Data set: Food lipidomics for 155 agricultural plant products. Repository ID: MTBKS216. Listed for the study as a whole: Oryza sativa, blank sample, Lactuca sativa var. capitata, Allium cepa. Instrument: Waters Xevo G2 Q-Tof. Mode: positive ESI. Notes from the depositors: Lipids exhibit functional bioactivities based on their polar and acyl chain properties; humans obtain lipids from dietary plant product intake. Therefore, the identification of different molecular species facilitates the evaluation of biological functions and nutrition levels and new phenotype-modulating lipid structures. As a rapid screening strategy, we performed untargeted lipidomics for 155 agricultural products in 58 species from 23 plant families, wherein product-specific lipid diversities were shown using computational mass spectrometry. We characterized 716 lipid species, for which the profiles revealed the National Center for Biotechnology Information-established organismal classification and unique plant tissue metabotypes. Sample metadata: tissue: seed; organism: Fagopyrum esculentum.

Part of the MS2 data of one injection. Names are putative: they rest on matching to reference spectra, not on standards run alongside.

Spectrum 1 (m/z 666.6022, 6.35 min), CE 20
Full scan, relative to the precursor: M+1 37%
MAJOR (above 25% of base peak) | 631.5634 [C41H75O4+ (H2O + NH3 lost)], 369.3354 [C23H45O3+], 632.5827, 123.1134
MINOR (below 25%) | 632.5530, 337.2762, 282.2767 [C18H36NO+], 650.6430, 147.1135, 633.5659, 650.6810, 109.1051, 631.7523, 651.6530, 137.1377, 265.7116, 368.3791, 631.4684, 651.5580, 338.2852 [C24H36N+], 300.2843, 650.6075
Annotation: Head-group and chain ions give diacylglycerol: DG 18:2_20:0, C41H76O5, [M+NH4]+.

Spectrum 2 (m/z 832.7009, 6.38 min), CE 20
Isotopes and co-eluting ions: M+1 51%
MAJOR (above 25% of base peak) | 397.3819 [C29H49+], 398.3871
MINOR (below 25%) | 161.1323 [C12H17+], 217.1882, 287.2699, 401.3028, 383.2695, 147.1195, 275.2654, 257.2243 [C19H29+], 149.1327 [C11H17+], 215.1800 [C16H23+], 175.1516, 239.2368 [C16H31O+], 109.0994, 203.1701, 401.2758, 315.3061 [C23H39+], 123.1210, 235.2374, 399.3970 [C29H51+], 314.2977
Annotation: Tentative: Sitoindoside I (C51H90O7, [M+NH4]+), CCCCCCCCCCCCCCCC(=O)OCC1OC(OC2CCC3(C)C(=CCC4C3CCC3(C)C(C(C)CCC(CC)C(C)C)CCC43)C2)C(O)C(O)C1O, or a close isomer. Chain, branch and double-bond positions are not determined. Class: Lipids and lipid-like molecules > Steroids and steroid derivatives.

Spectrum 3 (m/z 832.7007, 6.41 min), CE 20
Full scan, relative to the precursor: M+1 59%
MAJOR (above 25% of base peak) | 397.3808 [C29H49+], 398.3818
MINOR (below 25%) | 147.1177 [C11H15+], 161.1428, 239.2199, 189.1656 [C14H21+], 239.2428, 109.1026, 399.3901, 147.1244, 401.2781, 149.1381, 244.2157, 217.1965, 127.0396, 203.1823, 135.1169, 229.1889, 398.3421, 257.2400, 247.2479, 204.1825
Annotation: Ion formula C51H94NO7+; adduct and structure open. (p = 0.98)

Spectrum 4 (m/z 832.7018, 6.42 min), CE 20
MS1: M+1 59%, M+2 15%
MAJOR (above 25% of base peak) | 397.3790 [C29H49+]
MINOR (below 25%) | 398.3860, 401.2887 [C22H41O6+], 161.1315 [C12H17+], 383.2830, 161.1398, 175.1427, 147.1150, 243.2122 [C18H27+], 123.1191, 598.4097, 176.1435, 239.2431, 261.2567 [C19H33+], 149.1380, 135.1168 [C10H15+], 121.1057, 400.2807, 182.2236, 306.7110, 109.1004 [C8H13+], 217.1918
Annotation: Tentative: Sitoindoside I (C51H90O7, [M+NH4]+), CCCCCCCCCCCCCCCC(=O)OCC1OC(OC2CCC3(C)C(=CCC4C3CCC3(C)C(C(C)CCC(CC)C(C)C)CCC43)C2)C(O)C(O)C1O, or a close isomer. Chain isomers are possible.

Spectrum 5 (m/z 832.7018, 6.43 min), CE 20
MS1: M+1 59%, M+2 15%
MAJOR (above 25% of base peak) | 397.3852 [C29H49+]
MINOR (below 25%) | 398.3946, 398.3785, 243.1983, 175.1497 [C13H19+], 147.1188, 203.1774, 161.1339 [C12H17+], 401.2923, 147.1266, 217.1960 [C16H25+], 243.2098 [C18H27+], 149.1350, 135.1154 [C10H15+], 165.1685, 263.2863, 149.1259, 207.2137, 383.2810 [C22H39O5+], 243.1857, 163.1567, 247.2410 [C18H31+]
Annotation: Tentative: Sitoindoside I (C51H90O7, [M+NH4]+), CCCCCCCCCCCCCCCC(=O)OCC1OC(OC2CCC3(C)C(=CCC4C3CCC3(C)C(C(C)CCC(CC)C(C)C)CCC43)C2)C(O)C(O)C1O, or a close isomer. Branching and double-bond position are not determined by this spectrum.

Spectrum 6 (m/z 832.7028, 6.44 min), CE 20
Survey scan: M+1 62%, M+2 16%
MAJOR (above 25% of base peak) | 397.3802 [C29H49+], 397.4016 [C26H53O2+], 398.3834
MINOR (below 25%) | 398.4022, 135.1205, 175.1520, 389.9052, 150.1462, 257.2387, 244.2097, 189.1629 [C14H21+], 203.1926, 149.1321 [C11H17+], 383.2991, 187.1438, 243.2120, 161.1309, 399.3925, 215.1851, 273.2551, 618.6342, 201.1647
Annotation: Ion formula C51H94NO7+; adduct and structure open. Likely class: Steroids and steroid derivatives. (p = 0.93)

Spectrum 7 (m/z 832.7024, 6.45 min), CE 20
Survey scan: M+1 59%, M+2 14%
MAJOR (above 25% of base peak) | 397.3844 [C29H49+], 398.3825, 299.2618
MINOR (below 25%) | 790.5264, 147.1203, 161.1302, 397.3335 [C24H45O4+], 402.2903, 401.3044 [C26H41O3+], 149.1388, 239.2498, 175.1476 [C13H19+], 161.1404, 466.3450, 533.4011, 127.0353, 109.1073, 189.1633, 397.6837, 145.0537, 243.2202, 261.2525
Annotation: Ion formula C51H94NO7+; adduct and structure open. (p = 0.98)

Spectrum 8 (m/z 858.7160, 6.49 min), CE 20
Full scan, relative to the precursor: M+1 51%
MAJOR (above 25% of base peak) | 397.3836 [C29H49+], 398.3854
MINOR (below 25%) | 392.2622, 147.1211, 175.1490 [C13H19+], 161.1374, 109.1038, 243.2115, 135.1156, 133.1047, 121.1010, 409.2855, 161.1296, 257.2247, 229.1984, 299.2769, 427.2846, 247.2463, 399.3917, 341.3144, 217.2001, 391.2892
Annotation: [M+NH4]+ of C53H92O7: Sitoindoside II, CCCCCCCCC=CCCCCCCCC(=O)OCC1OC(OC2CCC3(C)C(=CCC4C3CCC3(C)C(C(C)CCC(CC)C(C)C)CCC43)C2)C(O)C(O)C1O, or an isomer much like it. Likely class: Steroids and steroid derivatives. (p = 0.95).
Possible structures for C53H92O7 [M+NH4]+ (probability): Sitoindoside II, CCCCCCCCC=CCCCCCCCC(=O)OCC1OC(OC2CCC3(C)C(=CCC4C3CCC3(C)C(C(C)CCC(CC)C(C)C)CCC43)C2)C(O)C(O)C1O: 0.40; something else: 0.60

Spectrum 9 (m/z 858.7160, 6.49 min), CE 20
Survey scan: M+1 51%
MAJOR (above 25% of base peak) | 397.3855 [C29H49+], 398.3877, 397.3696 [C25H49O3+]
MINOR (below 25%) | 398.3742, 147.1234, 161.1350, 135.1152 [C10H15+], 427.3341 [C32H43+], 315.3072 [C23H39+], 135.1241, 203.1746, 203.1869, 409.2986, 397.3385, 243.2099, 121.1003, 399.3902, 391.2912, 427.2749, 287.2726, 133.1033, 107.0850
Annotation: [M+NH4]+ of C53H92O7: Sitoindoside II, CCCCCCCCC=CCCCCCCCC(=O)OCC1OC(OC2CCC3(C)C(=CCC4C3CCC3(C)C(C(C)CCC(CC)C(C)C)CCC43)C2)C(O)C(O)C1O, or an isomer much like it. (p = 0.90).
Possible structures for C53H92O7 [M+NH4]+ (probability): Sitoindoside II, CCCCCCCCC=CCCCCCCCC(=O)OCC1OC(OC2CCC3(C)C(=CCC4C3CCC3(C)C(C(C)CCC(CC)C(C)C)CCC43)C2)C(O)C(O)C1O: 0.33; something else: 0.67

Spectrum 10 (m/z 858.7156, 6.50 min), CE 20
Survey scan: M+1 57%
MAJOR (above 25% of base peak) | 397.3839 [C29H49+]
MINOR (below 25%) | 398.3838, 243.2116, 135.1177 [C10H15+], 147.1173 [C11H15+], 161.1304, 261.2588, 175.1496 [C13H19+], 162.1376, 399.3873, 409.3030, 391.2792, 189.1734, 409.2843, 120.0911, 257.2291, 327.3139, 427.3054, 165.1636 [C12H21+], 229.1869, 203.1767, 301.3018
Annotation: Level 3: C53H92O7 | [M+NH4]+ | *OCC1OC(OC2CCC3(C)C(=CCC4C3CCC3(C)C(C(C)CCC(CC)C(C)C)CCC43)C2)C(O)C(O)C1O with * = one 18:1 acyl chain or isomer. The chain is known only by its carbons and double bonds.

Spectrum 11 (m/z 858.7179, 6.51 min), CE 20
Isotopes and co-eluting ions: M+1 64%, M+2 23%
MAJOR (above 25% of base peak) | 397.3837 [C29H49+], 398.3827
MINOR (below 25%) | 398.3989 [C25H52NO2+], 161.1354, 397.3551, 147.1150, 119.0906, 135.1166 [C10H15+], 315.2842, 391.2841 [C24H39O4+], 111.0365, 261.2576, 203.1811, 189.1686, 175.1479, 165.1651, 215.1889, 257.2316, 235.2406, 409.2882, 121.0993, 399.3851
Annotation: [M+NH4]+ of C53H92O7: Sitoindoside II, CCCCCCCCC=CCCCCCCCC(=O)OCC1OC(OC2CCC3(C)C(=CCC4C3CCC3(C)C(C(C)CCC(CC)C(C)C)CCC43)C2)C(O)C(O)C1O, or an isomer much like it. Likely class: Steroids and steroid derivatives. (p = 0.94).
Possible structures for C53H92O7 [M+NH4]+ (probability): Sitoindoside II, CCCCCCCCC=CCCCCCCCC(=O)OCC1OC(OC2CCC3(C)C(=CCC4C3CCC3(C)C(C(C)CCC(CC)C(C)C)CCC43)C2)C(O)C(O)C1O: 0.39; something else: 0.61

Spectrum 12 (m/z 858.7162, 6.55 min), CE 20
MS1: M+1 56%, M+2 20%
MAJOR (above 25% of base peak) | 397.3846 [C29H49+]
MINOR (below 25%) | 398.3882, 145.0527, 161.1310 [C12H17+], 391.2819 [C24H39O4+], 135.1214, 261.2672, 175.1530, 147.1149, 149.1314, 397.4762, 261.2488, 409.3087, 217.1971, 263.2707, 151.1486, 147.1229, 287.2738, 230.2139, 119.0871, 177.1690, 121.1026
Annotation: C53H96NO7+; most likely C53H92O7 as [M+NH4]+. No structure assigned. Likely class: Steroids and steroid derivatives. (p = 0.94).
Possible structures for C53H92O7 [M+NH4]+ (probability): Sitoindoside II, CCCCCCCCC=CCCCCCCCC(=O)OCC1OC(OC2CCC3(C)C(=CCC4C3CCC3(C)C(C(C)CCC(CC)C(C)C)CCC43)C2)C(O)C(O)C1O: 0.30; CCCCCCCCC=CCCCCCCCC(=O)OC1C(OC2CCC3(C)C(=CCC4C3C(C)CC3(C)C(CCCC(CC)C(C)C)CCC43)C2)OC(CO)C(O)C1O (in silico): 0.03; something else: 0.67

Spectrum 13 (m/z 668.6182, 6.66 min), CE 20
MAJOR (above 25% of base peak) | 633.5822 [C41H77O4+ (H2O + NH3 lost)], 634.5807 [C40H76NO4+ (CH6O lost)], 369.3334 [C23H45O3+], 339.2960
MINOR (below 25%) | 369.3508, 370.3343, 339.2740, 109.0992, 634.6257, 111.1173 [C8H15+], 249.2615, 340.2943, 339.3214, 265.2527, 633.5064, 295.3099, 636.6002, 121.1047, 370.3548, 140.1128, 206.2061, 389.2816
Annotation: Ion formula C41H82NO5+; adduct and structure open. Likely class: Glycerolipids. (p = 1.00)

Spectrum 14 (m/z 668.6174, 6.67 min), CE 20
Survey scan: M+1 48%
MAJOR (above 25% of base peak) | 633.5834 [C41H77O4+ (H2O + NH3 lost)], 369.3349 [C23H45O3+], 634.5757 [C40H76NO4+ (CH6O lost)]
MINOR (below 25%) | 339.2924, 634.5961, 635.6046, 370.3381, 265.2540 [C18H33O+], 340.3049, 458.4492, 369.3558, 139.1144, 274.8561, 121.1070, 123.1177 [C9H15+], 265.2747, 636.5901, 111.1122, 155.1862, 542.0523, 626.0196, 137.1308
Annotation: Ion formula C41H82NO5+; adduct and structure open. Likely class: Glycerolipids. (p = 1.00)

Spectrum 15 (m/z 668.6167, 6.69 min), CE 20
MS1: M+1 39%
MAJOR (above 25% of base peak) | 633.5758 [C41H77O4+ (H2O + NH3 lost)], 634.5794 [C40H76NO4+ (CH6O lost)], 633.6066, 369.3319
MINOR (below 25%) | 635.5773, 127.1216, 370.3314 [C22H44NO3+], 109.1077, 415.7026, 339.2878 [C21H39O3+], 339.3033 [C25H39+], 371.3442, 137.1288, 635.6131, 135.1116, 444.7377, 135.1189, 340.2845, 265.2540, 277.2819, 223.8722, 397.3268
Annotation: Ion formula C41H82NO5+; adduct and structure open. Likely class: Glycerolipids. (p = 0.95)

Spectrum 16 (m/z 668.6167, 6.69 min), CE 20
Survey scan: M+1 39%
MAJOR (above 25% of base peak) | 633.5836 [C41H77O4+ (H2O + NH3 lost)], 634.5894, 633.5523
MINOR (below 25%) | 339.2925, 635.5929, 369.3364 [C23H45O3+], 351.9571, 109.1054, 247.2433 [C18H31+], 370.3294 [C22H44NO3+], 137.1297, 111.1180, 165.1671, 123.1247, 636.6050, 136.1210, 127.1471, 265.2413, 312.2587, 497.3286, 633.5164, 112.1215
Annotation: Ion formula C41H82NO5+; adduct and structure open. Likely class: Glycerolipids. (p = 0.97)

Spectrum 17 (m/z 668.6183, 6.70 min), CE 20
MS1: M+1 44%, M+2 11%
MAJOR (above 25% of base peak) | 633.5786 [C41H77O4+ (H2O + NH3 lost)], 634.5831
MINOR (below 25%) | 339.2957, 635.5720, 341.3097, 370.3355, 369.3283, 633.5025, 340.2895, 294.7083, 349.1772, 636.5967, 207.2181, 177.1542, 128.1047, 339.2586, 621.3430, 369.3540, 314.3109, 370.3617, 319.1031, 111.0825
Annotation: Ion formula C41H82NO5+; adduct and structure open. Likely class: Glycerolipids. (p = 0.92)

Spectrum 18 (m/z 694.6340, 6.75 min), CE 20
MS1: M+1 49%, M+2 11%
MAJOR (above 25% of base peak) | 659.5917 [C43H79O4+ (H2O + NH3 lost)], 397.3704 [C25H49O3+], 398.3673, 337.2802, 397.3492, 337.2606, 338.2789, 660.5986 [C42H78NO4+ (CH6O lost)], 661.5945
MINOR (below 25%) | 109.1049, 397.3919, 661.6179, 123.1155 [C9H15+], 397.4644, 133.1019 [C10H13+], 340.2734, 339.3010, 175.1418, 337.2005, 200.0228, 659.5082, 166.9197
Annotation: Ion formula C43H84NO5+; adduct and structure open. (p = 0.99)

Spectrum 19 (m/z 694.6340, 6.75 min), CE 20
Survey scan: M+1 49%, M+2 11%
MAJOR (above 25% of base peak) | 659.5944 [C43H79O4+ (H2O + NH3 lost)], 337.2724 [C21H37O3+], 397.3642 [C25H49O3+]
MINOR (below 25%) | 662.5938, 398.3725, 397.3873, 338.2834 [C24H36N+], 660.6201, 660.5946 [C42H78NO4+ (CH6O lost)], 263.2408, 223.2114, 339.2834, 298.2642, 678.6509, 111.1246, 151.1431, 338.4185, 147.1169 [C11H15+], 397.4070 [C26H53O2+], 341.3370, 399.3583, 101.0962
Annotation: [M+NH4]+ of DG 18:2_22:0, C43H80O5 (rule-based lipid annotation).

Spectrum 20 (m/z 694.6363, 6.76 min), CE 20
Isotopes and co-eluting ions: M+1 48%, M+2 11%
MAJOR (above 25% of base peak) | 337.2734 [C21H37O3+], 397.3618, 659.5908 [C43H79O4+ (H2O + NH3 lost)], 660.6066
MINOR (below 25%) | 398.3755, 338.2794, 339.2897 [C21H39O3+], 691.6354, 123.1202, 133.1118, 121.0935, 121.1025 [C9H13+], 135.1190, 648.6350 [C42H82NO3+ (CH2O2 lost)], 661.6141, 107.0850 [C8H11+], 245.2309, 137.1256, 175.1455, 319.1525, 163.1533, 186.8297
Annotation: C43H84NO5+; most likely C43H80O5 as [M+NH4]+. No structure assigned. Likely class: Glycerolipids. (p = 0.95)

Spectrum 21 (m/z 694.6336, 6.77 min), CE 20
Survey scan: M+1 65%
MAJOR (above 25% of base peak) | 397.3663 [C25H49O3+], 337.2759 [C21H37O3+], 659.5742, 659.6022 [C43H79O4+ (H2O + NH3 lost)], 398.3624 [C24H48NO3+]
MINOR (below 25%) | 660.6017, 147.1173 [C11H15+], 339.2716 [C24H35O+], 659.6332, 337.2945, 123.1125, 338.2674 [C20H36NO3+], 229.2350, 133.1028, 335.1777, 397.3364, 395.3542 [C25H47O3+], 109.1071, 337.1237, 246.2294, 121.1065, 199.1083
Annotation: Ion formula C43H84NO5+; adduct and structure open. (p = 0.99)

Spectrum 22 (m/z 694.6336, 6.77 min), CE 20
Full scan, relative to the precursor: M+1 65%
MAJOR (above 25% of base peak) | 397.3712 [C25H49O3+], 337.2723 [C21H37O3+], 659.5939 [C43H79O4+ (H2O + NH3 lost)]
MINOR (below 25%) | 337.2899 [C25H37+], 338.2677 [C20H36NO3+], 398.3790, 660.6082, 135.1225, 660.5781, 399.3531, 339.2892 [C21H39O3+], 245.2458 [C15H33O2+], 341.3392 [C22H45O2+], 109.1011 [C8H13+], 338.2914, 661.5939, 398.3552, 123.1121, 109.1087, 161.1369, 155.1399, 329.2134
Annotation: diacylglycerol; DG 18:2_22:0; C43H80O5; [M+NH4]+.

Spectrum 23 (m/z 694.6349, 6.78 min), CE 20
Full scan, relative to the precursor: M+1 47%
MAJOR (above 25% of base peak) | 337.2716 [C21H37O3+], 397.3726, 659.5981 [C43H79O4+ (H2O + NH3 lost)], 660.6066, 398.3701, 338.2774
MINOR (below 25%) | 109.1009 [C8H13+], 661.6027, 125.1221, 149.1307, 123.1212, 163.1390, 263.2334, 337.2360 [C20H33O4+], 245.2285 [C18H29+], 397.3181, 133.0732, 110.0999, 150.1373, 320.2722, 121.1037, 341.3459
Annotation: Level 3: DG 18:2_22:0 | C43H80O5 | [M+NH4]+.

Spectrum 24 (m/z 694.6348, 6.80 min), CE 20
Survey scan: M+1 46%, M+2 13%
MAJOR (above 25% of base peak) | 659.5934 [C43H79O4+ (H2O + NH3 lost)], 397.3697 [C25H49O3+], 660.5946, 337.2750 [C21H37O3+]
MINOR (below 25%) | 660.6190, 338.2791, 399.3764, 398.3662 [C24H48NO3+], 341.3414 [C22H45O2+], 659.6772, 661.6033, 449.3686, 522.3611, 133.1041, 147.1087, 263.2372 [C18H31O+], 263.3297, 399.3993, 339.2947, 661.6306, 109.0860, 115.0697
Annotation: Ion formula C43H84NO5+; adduct and structure open. Likely class: Glycerolipids. (p = 1.00)

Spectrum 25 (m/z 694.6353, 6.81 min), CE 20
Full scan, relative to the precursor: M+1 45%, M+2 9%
MAJOR (above 25% of base peak) | 659.5997 [C43H79O4+ (H2O + NH3 lost)], 397.3633, 660.6041
MINOR (below 25%) | 337.2709 [C21H37O3+], 398.3636 [C24H48NO3+], 338.2716, 337.2838, 171.8274, 109.1025 [C8H13+], 661.6210, 661.5930, 263.2383 [C18H31O+], 283.2437 [C21H31+], 161.1294, 492.0266, 263.2283, 245.2215, 660.2911, 107.0841, 125.1336, 659.5152, 106.1060
Annotation: diacylglycerol; DG 18:2_22:0; C43H80O5; [M+NH4]+. Chain lengths come from the fragments; sn-positions and double-bond positions are open.
